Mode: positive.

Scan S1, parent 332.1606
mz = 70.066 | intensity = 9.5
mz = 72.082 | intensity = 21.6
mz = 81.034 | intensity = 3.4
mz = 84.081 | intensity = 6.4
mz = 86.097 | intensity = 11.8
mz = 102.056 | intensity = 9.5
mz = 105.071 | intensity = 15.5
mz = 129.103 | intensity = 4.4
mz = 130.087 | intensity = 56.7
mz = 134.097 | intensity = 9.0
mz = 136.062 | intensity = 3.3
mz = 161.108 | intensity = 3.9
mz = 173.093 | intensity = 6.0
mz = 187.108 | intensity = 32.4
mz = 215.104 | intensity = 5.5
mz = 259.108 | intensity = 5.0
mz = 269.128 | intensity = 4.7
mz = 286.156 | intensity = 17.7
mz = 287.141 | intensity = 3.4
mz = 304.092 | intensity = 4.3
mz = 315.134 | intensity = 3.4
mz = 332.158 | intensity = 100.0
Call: Not annotated. RT 6.6 min.

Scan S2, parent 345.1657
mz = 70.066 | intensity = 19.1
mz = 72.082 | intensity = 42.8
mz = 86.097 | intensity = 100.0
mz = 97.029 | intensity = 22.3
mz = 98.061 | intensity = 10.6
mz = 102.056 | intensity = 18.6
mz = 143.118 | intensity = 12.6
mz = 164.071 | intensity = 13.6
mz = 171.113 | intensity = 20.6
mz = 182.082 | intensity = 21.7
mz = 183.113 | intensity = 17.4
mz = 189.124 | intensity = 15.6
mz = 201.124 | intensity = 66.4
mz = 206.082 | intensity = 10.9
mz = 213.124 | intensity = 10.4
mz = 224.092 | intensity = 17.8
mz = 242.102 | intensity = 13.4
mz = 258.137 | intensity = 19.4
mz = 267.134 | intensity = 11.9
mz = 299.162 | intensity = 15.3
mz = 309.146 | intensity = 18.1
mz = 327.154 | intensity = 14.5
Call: Ion formula C15H25N2O7+; adduct and structure open. Estimated probability 0.97. RT 6.6 min.
Annotated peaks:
70.066 = C4H8N+
72.082 = C4H10N+
86.097 = C5H12N+
97.029 = C5H5O2+
98.061 = C5H8NO+
102.056 = C4H8NO2+
143.118 = C7H15N2O+
164.071 = C9H10NO2+
171.113 = C8H15N2O2+
182.082 = C9H12NO3+
183.113 = C9H15N2O2+
189.124 = C8H17N2O3+
201.124 = C9H17N2O3+
213.124 = C10H17N2O3+
224.092 = C11H14NO4+
299.162 = C14H23N2O5+
309.146 = C15H21N2O5+

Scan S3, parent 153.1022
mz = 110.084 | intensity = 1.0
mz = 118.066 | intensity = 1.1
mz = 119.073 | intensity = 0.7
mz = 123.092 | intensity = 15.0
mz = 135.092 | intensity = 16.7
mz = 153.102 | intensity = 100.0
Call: Ion formula C8H13N2O+; adduct and structure open. Estimated probability 1.00. RT 6.6 min.
Annotated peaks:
118.066 = C8H8N+
123.092 = C7H11N2+
135.092 = C8H11N2+
153.102 = precursor

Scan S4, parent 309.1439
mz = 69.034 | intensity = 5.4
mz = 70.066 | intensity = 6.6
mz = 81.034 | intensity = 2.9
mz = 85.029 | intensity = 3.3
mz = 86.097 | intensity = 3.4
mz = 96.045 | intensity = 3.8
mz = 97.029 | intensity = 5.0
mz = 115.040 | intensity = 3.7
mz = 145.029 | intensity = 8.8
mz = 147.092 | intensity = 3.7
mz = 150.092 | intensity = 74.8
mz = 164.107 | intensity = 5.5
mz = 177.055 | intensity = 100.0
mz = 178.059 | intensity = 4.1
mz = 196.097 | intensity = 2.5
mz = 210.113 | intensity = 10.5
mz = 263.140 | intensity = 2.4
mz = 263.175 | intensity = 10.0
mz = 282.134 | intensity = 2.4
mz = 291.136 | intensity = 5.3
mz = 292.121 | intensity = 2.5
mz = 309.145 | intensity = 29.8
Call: Ion formula C15H21N2O5+; adduct and structure open. Estimated probability 1.00. RT 6.6 min.
Annotated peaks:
69.034 = C4H5O+
70.066 = C4H8N+
97.029 = C5H5O2+
145.029 = C9H5O2+
150.092 = C9H12NO+
164.107 = C10H14NO+
177.055 = C10H9O3+
210.113 = C11H16NO3+
291.136 = C15H19N2O4+
309.145 = precursor

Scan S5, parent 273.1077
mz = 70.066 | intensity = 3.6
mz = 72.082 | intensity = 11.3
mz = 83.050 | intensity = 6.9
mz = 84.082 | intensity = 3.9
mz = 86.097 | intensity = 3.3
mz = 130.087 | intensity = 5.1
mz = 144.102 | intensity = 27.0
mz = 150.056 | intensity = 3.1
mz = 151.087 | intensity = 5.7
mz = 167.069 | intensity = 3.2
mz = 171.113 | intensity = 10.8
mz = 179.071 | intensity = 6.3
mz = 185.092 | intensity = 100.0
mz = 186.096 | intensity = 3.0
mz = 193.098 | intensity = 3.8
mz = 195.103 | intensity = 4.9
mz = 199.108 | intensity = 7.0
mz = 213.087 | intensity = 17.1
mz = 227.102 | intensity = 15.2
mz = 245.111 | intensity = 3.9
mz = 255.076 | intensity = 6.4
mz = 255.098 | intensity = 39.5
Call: Likely formula C11H16N2O6 ([M+H]+, ion C11H17N2O6+). Likely class: Carboxylic acids and derivatives. Estimated probability 0.85. RT 6.7 min.
Annotated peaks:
72.082 = C4H10N+
83.050 = C5H7O+
130.087 = C6H12NO2+
144.102 = C7H14NO2+
151.087 = C8H11N2O+
171.113 = C8H15N2O2+
179.071 = C10H11O3+
185.092 = C8H13N2O3+
199.108 = C9H15N2O3+
213.087 = C9H13N2O4+
255.098 = C11H15N2O5+

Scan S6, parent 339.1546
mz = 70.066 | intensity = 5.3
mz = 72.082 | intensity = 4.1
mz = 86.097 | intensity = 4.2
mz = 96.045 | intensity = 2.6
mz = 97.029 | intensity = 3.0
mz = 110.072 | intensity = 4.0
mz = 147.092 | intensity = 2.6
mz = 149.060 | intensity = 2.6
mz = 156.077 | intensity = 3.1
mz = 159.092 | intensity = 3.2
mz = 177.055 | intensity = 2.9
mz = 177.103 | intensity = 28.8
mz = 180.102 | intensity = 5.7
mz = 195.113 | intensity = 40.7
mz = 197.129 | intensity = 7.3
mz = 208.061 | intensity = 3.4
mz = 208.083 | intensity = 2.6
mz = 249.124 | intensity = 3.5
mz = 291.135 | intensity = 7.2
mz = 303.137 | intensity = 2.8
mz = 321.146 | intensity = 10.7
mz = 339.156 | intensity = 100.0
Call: Ion formula C16H23N2O6+; adduct and structure open. Estimated probability 0.99. RT 6.7 min.
Annotated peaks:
70.066 = C4H8N+
72.082 = C4H10N+
86.097 = C5H12N+
96.045 = C5H6NO+
97.029 = C5H5O2+
147.092 = C9H11N2+
149.060 = C9H9O2+
159.092 = C10H11N2+
177.055 = C10H9O3+
177.103 = C10H13N2O+
180.102 = C10H14NO2+
195.113 = C10H15N2O2+
197.129 = C10H17N2O2+
208.061 = C10H10NO4+
208.083 = C7H14NO6+
249.124 = C13H17N2O3+
291.135 = C15H19N2O4+
321.146 = C16H21N2O5+
339.156 = precursor

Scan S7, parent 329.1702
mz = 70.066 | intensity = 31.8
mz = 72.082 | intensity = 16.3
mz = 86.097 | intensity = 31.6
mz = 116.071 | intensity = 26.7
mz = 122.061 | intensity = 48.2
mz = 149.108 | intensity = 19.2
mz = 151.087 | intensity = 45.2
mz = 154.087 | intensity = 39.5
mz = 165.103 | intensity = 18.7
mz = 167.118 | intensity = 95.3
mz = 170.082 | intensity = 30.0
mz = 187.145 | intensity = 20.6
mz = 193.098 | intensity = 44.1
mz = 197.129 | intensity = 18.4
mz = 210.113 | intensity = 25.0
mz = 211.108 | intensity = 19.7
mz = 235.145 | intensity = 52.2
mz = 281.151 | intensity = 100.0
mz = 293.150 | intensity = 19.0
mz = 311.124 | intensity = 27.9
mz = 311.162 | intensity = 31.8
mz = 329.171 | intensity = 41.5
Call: Ion formula probably C15H25N2O6+. Estimated probability 0.81. RT 6.7 min.
Annotated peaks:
70.066 = C4H8N+
72.082 = C4H10N+
86.097 = C5H12N+
116.071 = C5H10NO2+
122.061 = C7H8NO+
149.108 = C9H13N2+
151.087 = C8H11N2O+
154.087 = C8H12NO2+
165.103 = C9H13N2O+
167.118 = C9H15N2O+
170.082 = C8H12NO3+
187.145 = C9H19N2O2+
193.098 = C10H13N2O2+
197.129 = C10H17N2O2+
210.113 = C11H16NO3+
211.108 = C10H15N2O3+
235.145 = C13H19N2O2+
281.151 = C14H21N2O4+
293.150 = C15H21N2O4+
311.162 = C15H23N2O5+
329.171 = precursor

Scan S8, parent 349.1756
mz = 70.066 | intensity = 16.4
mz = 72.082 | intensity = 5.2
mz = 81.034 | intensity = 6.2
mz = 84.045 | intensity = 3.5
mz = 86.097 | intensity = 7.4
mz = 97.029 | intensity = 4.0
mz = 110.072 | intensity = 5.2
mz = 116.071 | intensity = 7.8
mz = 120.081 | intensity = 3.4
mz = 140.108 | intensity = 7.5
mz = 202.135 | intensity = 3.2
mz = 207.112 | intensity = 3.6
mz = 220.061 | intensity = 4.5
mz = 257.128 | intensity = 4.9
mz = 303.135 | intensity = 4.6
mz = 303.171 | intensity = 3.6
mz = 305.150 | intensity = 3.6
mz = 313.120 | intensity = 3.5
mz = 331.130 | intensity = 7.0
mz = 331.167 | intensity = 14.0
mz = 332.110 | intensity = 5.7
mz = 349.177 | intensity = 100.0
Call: Likely formula C18H24N2O5 ([M+H]+, ion C18H25N2O5+). Estimated probability 0.84. RT 6.7 min.
Structure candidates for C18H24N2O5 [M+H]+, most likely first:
Enalaprilat, CC(NC(CCc1ccccc1)C(=O)O)C(=O)N1CCCC1C(=O)O 0.45
none of these 0.55
Annotated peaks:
70.066 = C4H8N+
72.082 = C4H10N+
81.034 = C5H5O+
84.045 = C4H6NO+
86.097 = C5H12N+
97.029 = C5H5O2+
116.071 = C5H10NO2+
120.081 = C8H10N+
140.108 = C8H14NO+
202.135 = C14H18O+•
220.061 = C11H10NO4+
257.128 = C12H19NO5+•
303.135 = C16H19N2O4+
303.171 = C17H23N2O3+
331.167 = C18H23N2O4+
349.177 = precursor

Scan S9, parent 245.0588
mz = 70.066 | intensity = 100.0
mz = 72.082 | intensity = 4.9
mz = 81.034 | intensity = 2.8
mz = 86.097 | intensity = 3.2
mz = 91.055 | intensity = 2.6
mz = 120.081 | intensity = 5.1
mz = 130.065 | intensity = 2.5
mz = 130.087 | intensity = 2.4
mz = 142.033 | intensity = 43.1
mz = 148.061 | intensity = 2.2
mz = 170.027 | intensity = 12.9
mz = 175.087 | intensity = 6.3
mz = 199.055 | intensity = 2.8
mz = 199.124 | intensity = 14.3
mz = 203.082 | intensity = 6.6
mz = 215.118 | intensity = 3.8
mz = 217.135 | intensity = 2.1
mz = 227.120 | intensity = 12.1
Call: Ion formula probably C9H13N2O4S+. Estimated probability 0.54. RT 6.7 min.
Annotated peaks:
70.066 = C4H8N+
72.082 = C4H10N+
120.081 = C8H10N+
142.033 = C6H8NOS+
170.027 = C7H8NO2S+

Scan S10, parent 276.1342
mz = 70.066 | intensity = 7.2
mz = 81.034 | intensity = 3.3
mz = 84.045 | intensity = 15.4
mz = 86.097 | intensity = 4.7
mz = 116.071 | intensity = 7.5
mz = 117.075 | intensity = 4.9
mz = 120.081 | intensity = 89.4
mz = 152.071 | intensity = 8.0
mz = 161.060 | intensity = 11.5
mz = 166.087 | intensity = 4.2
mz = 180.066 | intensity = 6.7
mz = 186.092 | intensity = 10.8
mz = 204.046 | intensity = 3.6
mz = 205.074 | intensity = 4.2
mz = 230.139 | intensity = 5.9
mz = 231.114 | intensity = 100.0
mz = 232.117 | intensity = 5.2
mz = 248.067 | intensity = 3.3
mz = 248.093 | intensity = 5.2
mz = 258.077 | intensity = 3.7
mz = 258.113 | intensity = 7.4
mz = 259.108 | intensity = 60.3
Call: Ion formula C14H18N3O3+; adduct and structure open. Likely class: Carboxylic acids and derivatives. Estimated probability 1.00. RT 6.7 min.
Structure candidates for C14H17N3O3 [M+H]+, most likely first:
Cyclo(S-Phe-S-Gln), NC(=O)CCC1NC(=O)C(Cc2ccccc2)NC1=O 0.30
none of these 0.70
Annotated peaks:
70.066 = C4H8N+
84.045 = C4H6NO+
86.097 = C5H12N+
116.071 = C5H10NO2+
120.081 = C8H10N+
152.071 = C8H10NO2+
161.060 = C10H9O2+
166.087 = C9H12NO2+
180.066 = C9H10NO3+
186.092 = C12H12NO+
231.114 = C13H15N2O2+
259.108 = C14H15N2O3+

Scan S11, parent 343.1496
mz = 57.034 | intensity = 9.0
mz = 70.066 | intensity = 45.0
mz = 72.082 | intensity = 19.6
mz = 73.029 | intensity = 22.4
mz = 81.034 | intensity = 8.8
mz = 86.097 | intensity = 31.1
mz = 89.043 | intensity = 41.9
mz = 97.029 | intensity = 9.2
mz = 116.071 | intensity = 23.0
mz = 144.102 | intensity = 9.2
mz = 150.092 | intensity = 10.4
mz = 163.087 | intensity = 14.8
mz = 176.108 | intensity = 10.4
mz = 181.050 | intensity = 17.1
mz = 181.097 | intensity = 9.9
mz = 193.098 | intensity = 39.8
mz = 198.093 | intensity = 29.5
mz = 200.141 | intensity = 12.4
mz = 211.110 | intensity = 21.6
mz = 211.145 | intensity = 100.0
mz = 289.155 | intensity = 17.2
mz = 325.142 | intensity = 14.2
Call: Ion formula C15H23N2O7+; adduct and structure open. This ion alone may not settle the call. Estimated probability 0.92. RT 6.7 min.
Annotated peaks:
57.034 = C3H5O+
70.066 = C4H8N+
72.082 = C4H10N+
73.029 = C3H5O2+
81.034 = C5H5O+
86.097 = C5H12N+
97.029 = C5H5O2+
116.071 = C5H10NO2+
144.102 = C7H14NO2+
150.092 = C9H12NO+
163.087 = C9H11N2O+
176.108 = C11H14NO+
181.050 = C9H9O4+
181.097 = C9H13N2O2+
193.098 = C10H13N2O2+
198.093 = C13H12NO+
211.145 = C11H19N2O2+
325.142 = C15H21N2O6+

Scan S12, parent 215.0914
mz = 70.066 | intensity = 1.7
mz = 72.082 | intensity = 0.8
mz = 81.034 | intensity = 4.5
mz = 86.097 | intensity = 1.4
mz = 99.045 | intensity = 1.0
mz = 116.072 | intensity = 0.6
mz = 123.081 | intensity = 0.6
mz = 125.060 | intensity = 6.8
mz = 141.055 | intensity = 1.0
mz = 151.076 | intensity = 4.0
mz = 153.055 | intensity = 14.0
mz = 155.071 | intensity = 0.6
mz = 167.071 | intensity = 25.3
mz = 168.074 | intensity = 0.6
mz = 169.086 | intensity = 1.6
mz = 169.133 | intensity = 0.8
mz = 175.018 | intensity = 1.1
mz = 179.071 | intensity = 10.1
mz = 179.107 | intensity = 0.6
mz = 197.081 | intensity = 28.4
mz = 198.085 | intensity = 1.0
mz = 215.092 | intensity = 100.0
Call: Likely formula C10H14O5 ([M+H]+, ion C10H15O5+). Estimated probability 0.98. RT 6.7 min.
Annotated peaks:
81.034 = C5H5O+
125.060 = C7H9O2+
151.076 = C9H11O2+
153.055 = C8H9O3+
167.071 = C9H11O3+
169.086 = C9H13O3+
179.071 = C10H11O3+
197.081 = C10H13O4+
215.092 = precursor

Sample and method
Source given for the study: cereal vinegar sediment (food)
Mass spectrometer: Q Exactive HF-X
Study design: Untargeted LC-MS/MS profiling of the metabolite composition of cereal vinegar sediment, a precipitate from traditional grain vinegar. Runs are replicate extracts of the same sediment in positive mode; the hepatoprotective mouse study is not part of these runs.
Sample: extract: 80% methanol; method: positive mode, HSS T3, Q Exactive HF-X; material: cereal vinegar sediment
Title: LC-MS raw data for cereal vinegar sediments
